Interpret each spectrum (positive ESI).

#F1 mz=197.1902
197.1904:70[C13H25O+ (precursor)] 179.1796:238[C13H23+ loss of H2O] 179.1074:25 173.9848:20 155.9745:20 150.9689:27 137.1327:343[C10H17+ loss of C3H8O] 133.1013:28 132.9584:21 124.1201:22 123.1172:999[C9H15+ loss of C4H10O] 123.0443:29 115.1122:47[C7H15O+ loss of C6H10] 109.1016:920[C8H13+ loss of C5H12O] 107.0859:48[C8H11+ loss of C5H14O] 105.0702:20 99.0811:72[C6H11O+ loss of C7H14] 97.1018:504[C7H13+ loss of C6H12O] 95.0861:851[C7H11+ loss of C6H14O] 93.0703:26 85.1018:22 83.0863:429[C6H11+ loss of C7H14O] 81.0706:796[C6H9+ loss of C7H16O] 79.0550:44[C6H7+ loss of C7H18O] 71.0863:38 71.0499:22 69.0707:234[C5H9+ loss of C8H16O] 67.0551:379[C5H7+ loss of C8H18O] 57.0708:154[C4H9+ loss of C9H16O] 55.0552:456[C4H7+ loss of C9H18O]
Call: Ion formula C13H25O+; adduct and structure open. Collision energy 27.5.

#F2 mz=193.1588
193.1589:999[C13H21O+ (precursor)] 175.1483:598[C13H19+ loss of H2O] 161.0598:273 151.1483:114[C11H19+ loss of C2H2O] 151.1120:133[C10H15O+ loss of C3H6] 151.0390:55 149.1327:162[C11H17+ loss of C2H4O] 147.1167:81[C11H15+ loss of C2H6O] 137.0962:317[C9H13O+ loss of C4H8] 135.1170:998[C10H15+ loss of C3H6O] 133.1013:498[C10H13+ loss of C3H8O] 133.0650:252 123.1171:123[C9H15+ loss of C4H6O] 123.0808:466[C8H11O+ loss of C5H10] 121.1014:316[C9H13+ loss of C4H8O] 119.0858:657[C9H11+ loss of C4H10O] 111.0808:88[C7H11O+ loss of C6H10] 109.1016:845[C8H13+ loss of C5H8O] 109.0652:217[C7H9O+ loss of C6H12] 107.0860:506[C8H11+ loss of C5H10O] 105.0704:452[C8H9+ loss of C5H12O] 103.0546:50[C8H7+ loss of C5H14O] 95.0861:581[C7H11+ loss of C6H10O] 95.0498:164[C6H7O+ loss of C7H14] 93.0705:218[C7H9+ loss of C6H12O] 91.0548:133[C7H7+ loss of C6H14O] 83.0862:127[C6H11+ loss of C7H10O] 83.0499:287[C5H7O+ loss of C8H14] 81.0706:314[C6H9+ loss of C7H12O] 79.0548:113[C6H7+ loss of C7H14O] 71.0500:49[C4H7O+ loss of C9H14] 69.0707:193[C5H9+ loss of C8H12O] 69.0343:127[C4H5O+ loss of C9H16] 67.0551:231[C5H7+ loss of C8H14O] 57.0707:51[C4H9+ loss of C9H12O] 55.0551:241[C4H7+ loss of C9H14O]
Call: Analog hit: 12-Hydroxy lauric acid | O=C(O)CCCCCCCCCCCO | [M+H-2H2O]+ | delta +12.0000 | +C. (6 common, 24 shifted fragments) That gives C13H21O+. The link is tentative. Collision energy 27.5.

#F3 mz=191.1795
191.1796:999[C14H23+ (precursor)] 163.1481:18[C12H19+ loss of C2H4] 149.1329:80[C11H17+ loss of C3H6] 147.1175:10 135.1171:336[C10H15+ loss of C4H8] 133.1017:9 123.1172:51[C9H15+ loss of C5H8] 121.1015:422[C9H13+ loss of C5H10] 119.0860:11 111.1173:20[C8H15+ loss of C6H8] 109.1016:201[C8H13+ loss of C6H10] 107.0860:324[C8H11+ loss of C6H12] 105.0700:19[C8H9+ loss of C6H14] 97.1017:61[C7H13+ loss of C7H10] 95.0861:446[C7H11+ loss of C7H12] 93.0705:257[C7H9+ loss of C7H14] 91.0549:29[C7H7+ loss of C7H16] 83.0862:73[C6H11+ loss of C8H12] 81.0706:75[C6H9+ loss of C8H14] 79.0549:53[C6H7+ loss of C8H16] 69.0707:204[C5H9+ loss of C9H14] 67.0550:57[C5H7+ loss of C9H16] 57.0706:28[C4H9+ loss of C10H14] 55.0551:64[C4H7+ loss of C10H16]
Call: Ion formula C14H23+; adduct and structure open. Collision energy 27.5.

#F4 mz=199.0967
199.0962:27[C10H15O4+ (precursor)] 181.0862:999[C10H13O3+ loss of H2O] 175.9857:33 167.0704:24 166.0628:206[C9H10O3+•] 151.0393:47[C8H7O3+ loss of C2H8O] 149.0600:84[C9H9O2+ loss of CH6O2] 148.0523:41 147.0446:31 139.0752:22 138.0678:30 137.0603:37 135.0807:52[C9H11O+ loss of CH2O2 + H2O] 133.0287:28 125.0603:25 123.0446:29 121.0652:299[C8H9O+ loss of C2H6O3] 120.0575:34 119.0496:42[C8H7O+ loss of C2H8O3] 116.9864:45 116.9726:32 111.0447:28 107.0861:42[C8H11+ loss of C2H4O4] 103.0548:139[C8H7+ loss of C2H8O4] 98.9759:88 95.0499:49[C6H7O+ loss of C4H8O3] 93.0706:229[C7H9+ loss of C3H6O4] 91.0549:252[C7H7+ loss of C3H8O4] 86.0962:53 81.0697:28 79.0541:25 74.0963:46 69.0698:31 67.0542:23 53.0386:34
Call: Likely formula C10H14O4 ([M+H]+, ion C10H15O4+). Likely class: Phenols. Collision energy 27.5.

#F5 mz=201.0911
201.0912:999[C13H13O2+ (precursor)] 186.0678:185[C12H10O2+•] 185.0599:42[C12H9O2+ loss of CH4] 172.0518:13 171.0444:10 158.0728:262[C11H10O+•] 157.0650:406[C11H9O+ loss of C2H4O] 156.0574:12 145.1013:13 143.0491:17[C10H7O+ loss of C3H6O] 141.0697:17[C11H9+ loss of C2H4O2] 140.0621:27 130.0780:57[C10H10+•] 129.0702:53[C10H9+ loss of C3H4O2] 128.0624:20 115.0545:33[C9H7+ loss of C4H6O2]
Call: Ion formula C13H13O2+; adduct and structure open. Collision energy 27.5.

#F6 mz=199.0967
199.0966:139[C10H15O4+ (precursor)] 181.0862:468[C10H13O3+ loss of H2O] 171.0806:424 163.0755:277[C10H11O2+ loss of 2 H2O] 151.0756:208[C9H11O2+ loss of CH4O2] 143.0858:184 139.0755:278[C8H11O2+ loss of C2H4O2] 137.0964:173[C9H13O+ loss of CH2O3] 135.0806:419[C9H11O+ loss of CH2O2 + H2O] 128.0623:283[C10H8+•] 121.0652:922[C8H9O+ loss of C2H6O3] 111.0808:377[C7H11O+ loss of C3H4O3] 109.0655:202[C7H9O+ loss of C3H6O3] 107.0860:189[C8H11+ loss of C2H4O4] 107.0496:420[C7H7O+ loss of C3H8O3] 105.0705:159[C8H9+ loss of C2H6O4] 103.0548:141[C8H7+ loss of C2H8O4] 98.9759:181 97.0654:999[C6H9O+ loss of C4H6O3] 97.0290:150[C5H5O2+ loss of C5H10O2] 95.0862:318[C7H11+ loss of C3H4O4] 95.0497:321[C6H7O+ loss of C4H8O3] 93.0705:733[C7H9+ loss of C3H6O4] 91.0549:571[C7H7+ loss of C3H8O4] 87.0084:395[C3H3O3+ loss of C7H12O] 83.0499:359[C5H7O+ loss of C5H8O3] 81.0706:286[C6H9+ loss of C4H6O4] 79.0550:648[C6H7+ loss of C4H8O4] 74.0972:174 71.0500:299[C4H7O+ loss of C6H8O3] 69.0707:253[C5H9+ loss of C5H6O4] 69.0344:163[C4H5O+ loss of C6H10O3] 68.9980:513[C3HO2+ loss of C7H14O2] 67.0551:554[C5H7+ loss of C5H8O4] 55.0551:142[C4H7+ loss of C6H8O4] 55.0188:210[C3H3O+ loss of C7H12O3]
Call: Likely formula C10H14O4 ([M+H]+, ion C10H15O4+). Collision energy 27.5.
Structure candidates for C10H14O4 [M+H]+, most likely first: 8% Decarestrictine H, CC1CC(O)C=CCC(=O)CC(=O)O1; 4% Decarestrictine K, CC1CC=CC(O)CC(=O)CC(=O)O1; 88% none of these

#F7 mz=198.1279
198.1279:67[C14H16N+ (precursor)] 181.1013:45[C14H13+ loss of NH3] 106.0657:23 91.0549:999[C7H7+ loss of C7H9N]
Call: Ion formula C14H16N+; adduct and structure open. Likely class: Benzene and substituted derivatives. Collision energy 27.5.

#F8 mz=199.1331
181.1225:396[C11H17O2+ loss of H2O] 175.9860:26 163.1119:206[C11H15O+ loss of 2 H2O] 153.1277:66[C10H17O+ loss of CH2O2] 145.1013:173[C11H13+ loss of 3 H2O] 143.0861:25 139.0752:36 135.1170:216[C10H15+ loss of CH2O2 + H2O] 135.0807:143[C9H11O+ loss of C2H8O2] 134.9968:23 127.0757:33 125.0600:278[C7H9O2+ loss of C4H10O] 121.0651:29 116.9863:70 116.9730:25 111.0805:38 111.0445:999[C6H7O2+ loss of C5H12O] 109.1020:32 109.0654:31 107.0860:175[C8H11+ loss of C3H8O3] 105.0702:29 100.0761:23 98.9758:111 97.0653:61[C6H9O+ loss of C5H10O2] 95.0861:122[C7H11+ loss of C4H8O3] 93.0705:90[C7H9+ loss of C4H10O3] 91.0549:37 85.0655:55[C5H9O+ loss of C6H10O2] 83.0499:88[C5H7O+ loss of C6H12O2] 81.0705:55[C6H9+ loss of C5H10O3] 79.0551:39 74.0972:73 69.0708:43[C5H9+ loss of C6H10O3] 67.0551:34 57.0708:111[C4H9+ loss of C7H10O3] 55.0551:207[C4H7+ loss of C7H12O3]
Call: Ion formula C11H19O3+; adduct and structure open. Collision energy 27.5.

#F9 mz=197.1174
197.1174:945[C11H17O3+ (precursor)] 179.1068:999[C11H15O2+ loss of H2O] 179.0727:67 173.9852:27 161.0962:316[C11H13O+ loss of 2 H2O] 161.0599:62 155.9743:29 151.1119:58[C10H15O+ loss of CH2O2] 151.0757:61[C9H11O2+ loss of C2H6O] 150.9689:25 137.0959:34[C9H13O+ loss of C2H4O2] 137.0598:59[C8H9O2+ loss of C3H8O] 135.1170:548[C10H15+ loss of CH2O3] 133.1013:604[C10H13+ loss of CH2O2 + H2O] 133.0650:97 133.0283:21 132.9585:37 123.1172:37[C9H15+ loss of C2H2O3] 123.0442:41[C7H7O2+ loss of C4H10O] 121.0650:72[C8H9O+ loss of C3H8O2] 119.0857:73[C9H11+ loss of C2H6O3] 119.0494:26[C8H7O+ loss of C3H10O2] 109.1017:54[C8H13+ loss of C3H4O3] 109.0651:97[C7H9O+ loss of C4H8O2] 107.0860:580[C8H11+ loss of C3H6O3] 105.0703:311[C8H9+ loss of C3H8O3] 95.0859:32[C7H11+ loss of C4H6O3] 95.0499:73[C6H7O+ loss of C5H10O2] 93.0705:226[C7H9+ loss of C4H8O3] 91.0548:173[C7H7+ loss of C4H10O3] 83.0499:134[C5H7O+ loss of C6H10O2] 81.0706:187[C6H9+ loss of C5H8O3] 79.0549:73[C6H7+ loss of C5H10O3] 67.0550:44 59.0499:20 55.0550:30
Call: C11H16O3, seen as [M+H]+. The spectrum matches Loliolide, CC1(C)CC(O)CC2(C)OC(=O)C=C12 (MSI level 2). Class: Benzofurans. Collision energy 27.5.

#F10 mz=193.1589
193.1590:791[C13H21O+ (precursor)] 175.1483:468[C13H19+ loss of H2O] 151.1117:46[C10H15O+ loss of C3H6] 149.1329:122[C11H17+ loss of C2H4O] 147.1172:30[C11H15+ loss of C2H6O] 137.0964:168[C9H13O+ loss of C4H8] 135.1171:345[C10H15+ loss of C3H6O] 133.1015:245[C10H13+ loss of C3H8O] 123.1172:229[C9H15+ loss of C4H6O] 123.0806:65[C8H11O+ loss of C5H10] 121.1016:84[C9H13+ loss of C4H8O] 119.0859:280[C9H11+ loss of C4H10O] 111.1171:39[C8H15+ loss of C5H6O] 111.0807:55[C7H11O+ loss of C6H10] 109.1017:173[C8H13+ loss of C5H8O] 109.0652:999[C7H9O+ loss of C6H12] 107.0860:275[C8H11+ loss of C5H10O] 105.0704:105[C8H9+ loss of C5H12O] 99.0810:64[C6H11O+ loss of C7H10] 97.1018:97[C7H13+ loss of C6H8O] 95.0861:226[C7H11+ loss of C6H10O] 95.0498:283[C6H7O+ loss of C7H14] 93.0705:234[C7H9+ loss of C6H12O] 91.0548:37[C7H7+ loss of C6H14O] 85.0655:101[C5H9O+ loss of C8H12] 83.0862:28[C6H11+ loss of C7H10O] 81.0706:189[C6H9+ loss of C7H12O] 79.0549:49[C6H7+ loss of C7H14O] 71.0500:144[C4H7O+ loss of C9H14] 69.0708:270[C5H9+ loss of C8H12O] 67.0551:83[C5H7+ loss of C8H14O] 55.0551:95[C4H7+ loss of C9H14O]
Call: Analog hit: 12-Hydroxy lauric acid | O=C(O)CCCCCCCCCCCO | [M+H-2H2O]+ | delta +12.0000 | +C. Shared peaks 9, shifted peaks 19. That gives C13H21O+. Treat the relationship as a lead only. Collision energy 27.5.

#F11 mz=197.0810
197.0801:22[C10H13O4+ (precursor)] 183.0654:84[C9H11O4+ loss of CH2] 179.1071:23 179.0706:20 173.9850:44 165.0549:332[C9H9O3+ loss of CH4O] 155.9742:38 151.0756:221[C9H11O2+ loss of CH2O2] 150.9691:37 137.0599:214[C8H9O2+ loss of C2H4O2] 133.0650:29 133.0284:23 132.9586:52 123.0807:49[C8H11O+ loss of C2H2O3] 119.0495:999[C8H7O+ loss of C2H6O3] 111.9846:25 109.0654:142[C7H9O+ loss of C3H4O3] 107.0863:24 105.0704:47[C8H9+ loss of C2H4O4] 95.0498:65[C6H7O+ loss of C4H6O3] 93.0705:155[C7H9+ loss of C3H4O4] 93.0342:60[C6H5O+ loss of C4H8O3] 91.0549:645[C7H7+ loss of C3H6O4] 83.0498:20 81.0707:138[C6H9+ loss of C4H4O4] 81.0343:26 79.0549:68[C6H7+ loss of C4H6O4] 70.9586:28 67.0550:20 65.0394:39 59.0501:152[C3H7O+ loss of C7H6O3] 53.0395:26
Call: Likely formula C10H12O4 ([M+H]+, ion C10H13O4+). Collision energy 27.5.

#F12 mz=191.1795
191.1796:999[C14H23+ (precursor)] 173.1323:23 163.1479:21 149.1326:126[C11H17+ loss of C3H6] 145.1006:13 135.1170:465[C10H15+ loss of C4H8] 135.0806:17 133.9230:13 133.1014:33[C10H13+ loss of C4H10] 131.0858:26 123.1171:67[C9H15+ loss of C5H8] 123.0808:13 121.1015:643[C9H13+ loss of C5H10] 121.0648:16 119.0857:30[C9H11+ loss of C5H12] 111.1172:17 109.1016:329[C8H13+ loss of C6H10] 109.0655:18 107.0860:406[C8H11+ loss of C6H12] 105.0702:36[C8H9+ loss of C6H14] 97.1018:68[C7H13+ loss of C7H10] 95.0861:616[C7H11+ loss of C7H12] 93.0705:345[C7H9+ loss of C7H14] 91.0548:57[C7H7+ loss of C7H16] 83.0862:131[C6H11+ loss of C8H12] 83.0497:21 81.0707:125[C6H9+ loss of C8H14] 79.0550:91[C6H7+ loss of C8H16] 69.0707:286[C5H9+ loss of C9H14] 69.0343:15 67.0551:107[C5H7+ loss of C9H16] 57.0706:32[C4H9+ loss of C10H14] 55.0551:114[C4H7+ loss of C10H16] 53.0394:15
Call: Ion formula C14H23+; adduct and structure open. Collision energy 27.5.

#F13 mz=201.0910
201.0912:999[C13H13O2+ (precursor)] 186.0677:140[C12H10O2+•] 185.0598:30[C12H9O2+ loss of CH4] 173.1328:30 172.0521:15 159.1170:65 158.0728:244[C11H10O+•] 157.1014:12 157.0650:383[C11H9O+ loss of C2H4O] 145.1014:74[C11H13+ loss of C2O2] 143.0858:11 143.0490:14 141.0699:20[C11H9+ loss of C2H4O2] 140.0622:17 137.0600:13 133.1015:15 131.0857:47[C10H11+ loss of C3H2O2] 130.0780:51[C10H10+•] 129.0701:54[C10H9+ loss of C3H4O2] 128.0623:21 127.0394:28 119.0858:28[C9H11+ loss of C4H2O2] 118.9677:10 117.0702:18[C9H9+ loss of C4H4O2] 115.0548:28[C9H7+ loss of C4H6O2] 107.0860:18 105.0703:25[C8H9+ loss of C5H4O2] 95.0861:26 95.0497:9 93.0705:15 91.0548:20[C7H7+ loss of C6H6O2] 81.0706:32[C6H9+ loss of C7H4O2] 69.0707:14 67.0551:18[C5H7+ loss of C8H6O2] 56.9657:11 55.0551:11
Call: Ion formula C13H13O2+; adduct and structure open. Collision energy 27.5.

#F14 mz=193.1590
193.1590:195[C13H21O+ (precursor)] 175.1484:999[C13H19+ loss of H2O] 161.0599:719 160.1255:23 151.1486:69[C11H19+ loss of C2H2O] 151.0390:41 149.1326:63[C11H17+ loss of C2H4O] 147.1170:177[C11H15+ loss of C2H6O] 145.1014:55[C11H13+ loss of C2H8O] 143.0606:49 137.0963:106[C9H13O+ loss of C4H8] 135.1170:173[C10H15+ loss of C3H6O] 133.1014:675[C10H13+ loss of C3H8O] 133.0650:545 131.0859:24 123.0806:28 121.1016:45[C9H13+ loss of C4H8O] 119.0859:589[C9H11+ loss of C4H10O] 118.0417:59 115.0546:145 109.1016:267[C8H13+ loss of C5H8O] 109.0652:23 107.0860:91[C8H11+ loss of C5H10O] 105.0704:751[C8H9+ loss of C5H12O] 103.0548:106[C8H7+ loss of C5H14O] 95.0861:267[C7H11+ loss of C6H10O] 95.0498:84[C6H7O+ loss of C7H14] 93.0704:80[C7H9+ loss of C6H12O] 91.0548:117[C7H7+ loss of C6H14O] 83.0861:25 81.0706:93[C6H9+ loss of C7H12O] 79.0550:108[C6H7+ loss of C7H14O] 69.0707:90[C5H9+ loss of C8H12O] 67.0551:96[C5H7+ loss of C8H14O] 57.0708:43[C4H9+ loss of C9H12O] 55.0552:42[C4H7+ loss of C9H14O]
Call: Ion formula C13H21O+; adduct and structure open. Collision energy 27.5.

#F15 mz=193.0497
193.0499:41[C10H9O4+ (precursor)] 175.0393:74 151.0391:625 147.0442:146[C9H7O2+ loss of CH2O2] 123.0444:298[C7H7O2+ loss of C3H2O2] 119.0495:113[C8H7O+ loss of C2H2O3] 105.0451:30 105.0341:20 95.0498:999[C6H7O+ loss of C4H2O3] 91.0548:110[C7H7+ loss of C3H2O4] 79.0550:36[C6H7+ loss of C4H2O4] 77.0393:23[C6H5+ loss of C4H4O4] 67.0551:114 65.0394:25[C5H5+ loss of C5H4O4] 53.0395:61[C4H5+ loss of C6H4O4]
Call: Level 3: related to the [M+H]+ ion of chromocarb, O=C(O)c1cc(=O)c2ccccc2o1, with +H2 (+2.0157 Da). (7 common, 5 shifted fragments) So [M+H]+ of C10H8O4. The link is tentative. Collision energy 27.5.

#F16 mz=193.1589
193.1590:151[C13H21O+ (precursor)] 175.1484:999[C13H19+ loss of H2O] 161.0600:245 160.1250:27 151.1480:50[C11H19+ loss of C2H2O] 151.0391:273 149.1326:60[C11H17+ loss of C2H4O] 147.1171:155[C11H15+ loss of C2H6O] 145.1012:44[C11H13+ loss of C2H8O] 137.0963:91[C9H13O+ loss of C4H8] 135.1171:154[C10H15+ loss of C3H6O] 133.1014:574[C10H13+ loss of C3H8O] 133.0650:206 123.0808:33 123.0443:122 121.1015:38 119.0859:503[C9H11+ loss of C4H10O] 119.0493:23 118.0415:27 115.0547:47 109.1016:198[C8H13+ loss of C5H8O] 107.0859:76[C8H11+ loss of C5H10O] 105.0704:328[C8H9+ loss of C5H12O] 103.0547:41[C8H7+ loss of C5H14O] 95.0862:196[C7H11+ loss of C6H10O] 95.0497:539[C6H7O+ loss of C7H14] 93.0705:72[C7H9+ loss of C6H12O] 91.0549:94[C7H7+ loss of C6H14O] 83.0862:31 81.0706:69[C6H9+ loss of C7H12O] 79.0550:50[C6H7+ loss of C7H14O] 69.0707:82[C5H9+ loss of C8H12O] 67.0552:141[C5H7+ loss of C8H14O] 57.0707:28 55.0550:38 53.0394:31
Call: Ion formula C13H21O+; adduct and structure open. Collision energy 27.5.

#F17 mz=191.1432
191.1432:199[C13H19O+ (precursor)] 173.1327:149[C13H17+ loss of H2O] 163.1484:25 158.1094:25 149.1327:105[C11H17+ loss of C2H2O] 149.0962:24 147.1169:38 145.1013:40[C11H13+ loss of C2H6O] 137.0963:186[C9H13O+ loss of C4H6] 135.0807:70[C9H11O+ loss of C4H8] 133.1014:999[C10H13+ loss of C3H6O] 131.0857:72[C10H11+ loss of C3H8O] 123.0808:118[C8H11O+ loss of C5H8] 122.0733:33 121.1015:134[C9H13+ loss of C4H6O] 121.0650:20 119.0859:54[C9H11+ loss of C4H8O] 109.1017:90[C8H13+ loss of C5H6O] 109.0654:34 107.0860:185[C8H11+ loss of C5H8O] 105.0704:108[C8H9+ loss of C5H10O] 95.0859:29 95.0500:28 93.0705:45[C7H9+ loss of C6H10O] 91.0548:65[C7H7+ loss of C6H12O] 83.0499:20 81.0706:45[C6H9+ loss of C7H10O] 79.0550:37 71.0499:49[C4H7O+ loss of C9H12] 69.0706:28 69.0343:79[C4H5O+ loss of C9H14] 67.0551:35 55.0551:34
Call: Ion formula C13H19O+; adduct and structure open. Collision energy 27.5.
Structure candidates for C13H18O [M+H]+, most likely first: 21% 4-(2,6,6-trimethylcyclohex-2-en-1-ylidene)but-3-en-2-one, CC(=O)C=C=C1C(C)=CCCC1(C)C; 4% 4-(2,4,4-trimethylcyclohexa-1,5-dien-1-yl)but-3-en-2-one, CC(=O)C=CC1=C(C)CC(C)(C)C=C1; 75% none of these

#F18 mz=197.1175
197.1176:750[C11H17O3+ (precursor)] 179.1069:999[C11H15O2+ loss of H2O] 173.9852:284 161.0964:305[C11H13O+ loss of 2 H2O] 155.9746:242 151.1118:63[C10H15O+ loss of CH2O2] 150.9690:257 137.0962:55[C9H13O+ loss of C2H4O2] 137.0599:75[C8H9O2+ loss of C3H8O] 135.1171:515[C10H15+ loss of CH2O3] 133.1015:586[C10H13+ loss of CH2O2 + H2O] 133.0650:40 132.9585:290 131.0859:30[C10H11+ loss of CH6O3] 129.9953:54 123.1172:35[C9H15+ loss of C2H2O3] 123.0811:52[C8H11O+ loss of C3H6O2] 123.0444:258[C7H7O2+ loss of C4H10O] 121.0653:65[C8H9O+ loss of C3H8O2] 119.0857:90[C9H11+ loss of C2H6O3] 119.0493:35[C8H7O+ loss of C3H10O2] 111.9849:148 109.1015:62[C8H13+ loss of C3H4O3] 109.0654:106[C7H9O+ loss of C4H8O2] 107.0861:612[C8H11+ loss of C3H6O3] 105.0704:312[C8H9+ loss of C3H8O3] 95.0862:53[C7H11+ loss of C4H6O3] 95.0498:181[C6H7O+ loss of C5H10O2] 93.0705:225[C7H9+ loss of C4H8O3] 91.0549:182[C7H7+ loss of C4H10O3] 81.0707:117[C6H9+ loss of C5H8O3] 79.0550:99[C6H7+ loss of C5H10O3] 72.9380:69 70.9587:138 67.0551:98 55.0550:39
Call: Formula C11H16O3, ion [M+H]+. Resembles Loliolide (CC1(C)CC(O)CC2(C)OC(=O)C=C12) but not peak for peak; possibly an isomer. (Benzofurans). Collision energy 27.5.

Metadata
Study organism: Osmanthus fragrans
Acquired on: Q Exactive
Data set: Reference metabolome of Osmanthus fragrans, several tissues, redundant spectra removed
